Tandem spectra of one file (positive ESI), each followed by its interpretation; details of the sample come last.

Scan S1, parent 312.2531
55.055  47 C4H7+
57.070  71 C4H9+
60.045  242 C2H6NO+
67.054  144 C5H7+
69.070  137 C5H9+
71.086  32 C5H11+
81.070  113 C6H9+
83.085  124 C6H11+
85.065  66 C5H9O+
91.054  332 C7H7+
93.070  35 C7H9+
95.049  34 C6H7O+
95.085  159 C7H11+
97.101  103 C7H13+
99.080  34 C6H11O+
107.085  46 C8H11+
109.101  91 C8H13+
111.117  39 C8H15+
113.060  86 C6H9O2+
114.128  45 C7H16N+
119.085  38 C9H11+
121.101  42 C9H13+
123.117  42 C9H15+
131.070  55 C6H11O3+
133.101  46 C10H13+
135.117  43 C10H15+
137.096  34 C9H13O+
147.117  50 C11H15+
149.023  130
217.195  71 C16H25+
235.205  90 C16H27O+
252.232  191 C16H30NO+
270.243  433 C16H32NO2+
271.247  40
294.243  68 C18H32NO2+
312.253  1000 C18H34NO3+ precursor
Result: Composition C18H34NO3+; not identified further. Retention 402 s.

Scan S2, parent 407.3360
57.070  833 C4H9+
59.049  345
69.070  38 C5H9+
71.086  1000 C5H11+
83.085  45 C6H11+
85.101  894 C6H13+
86.104  34
89.060  423
99.117  77 C7H15+
103.075  46
117.091  78 C6H13O2+
130.086  31
133.086  281
141.163  40
143.070  37
151.096  79 C6H15O4+
191.128  36
199.205  55
209.138  34
239.149  58 C10H23O6+
257.247  33 C16H33O2+
Result: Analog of 3,6,9,12-Tetraoxatetracosan-1-ol (CCCCCCCCCCCCOCCOCCOCCOCCO); mass difference +44.0262, +C2H4O. So [M+H]+ of C22H46O6. The scaffold is a hypothesis. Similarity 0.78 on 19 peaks. Retention 436 s.

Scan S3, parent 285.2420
55.054  32 C4H7+
57.034  147 C3H5O+
57.070  428 C4H9+
67.054  90 C5H7+
69.070  123 C5H9+
71.049  18
71.086  377 C5H11+
81.070  169 C6H9+
83.085  83 C6H11+
85.065  23 C5H9O+
85.101  223 C6H13+
89.060  39
93.070  15 C7H9+
95.085  271 C7H11+
96.089  14
97.101  67 C7H13+
99.080  15
103.075  24 C5H11O2+
109.101  140 C8H13+
111.117  41 C8H15+
117.091  15 C6H13O2+
121.101  15 C9H13+
123.117  68 C9H15+
135.117  13
137.133  30 C10H17+
211.206  72 C14H27O+
229.216  63 C14H29O2+
242.248  20
243.251  144
244.253  21
253.086  35
270.242  19
285.242  1000 C17H33O3+ precursor
Result: C17H34O4, seen as [M+H-H2O]+: MG 14:0. (monoacylglycerol). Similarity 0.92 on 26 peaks. Retention 443 s.

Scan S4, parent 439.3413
55.055  434 C4H7+
57.070  857 C4H9+
67.054  288 C5H7+
69.070  365 C5H9+
70.065  137
71.086  752 C5H11+
81.070  659 C6H9+
83.049  300 C5H7O+
83.085  489 C6H11+
85.101  467 C6H13+
87.044  382 C4H7O2+
89.060  140
93.070  83 C7H9+
95.085  898 C7H11+
97.101  298 C7H13+
101.060  1000 C5H9O2+
107.086  102 C8H11+
109.101  583 C8H13+
111.044  952 C6H7O2+
111.117  116 C8H15+
115.039  302 C5H7O3+
121.101  108 C9H13+
123.117  278 C9H15+
129.055  907 C6H9O3+
133.101  66 C10H13+
135.117  88 C10H15+
137.133  97 C10H17+
147.065  377 C6H11O4+
147.117  70 C11H15+
149.132  64 C11H17+
185.081  175 C9H13O4+
198.112  79
239.236  137 C16H31O+
313.273  96 C19H37O3+
327.289  97 C20H39O3+
423.318  68
Result: Best formula C26H46O5 as [M+H]+; not identified further. Retention 494 s.

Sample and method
MS platform: Q Exactive
Method: C18 positive ESI Q Exactive Plus
Run type: pooled QC
Data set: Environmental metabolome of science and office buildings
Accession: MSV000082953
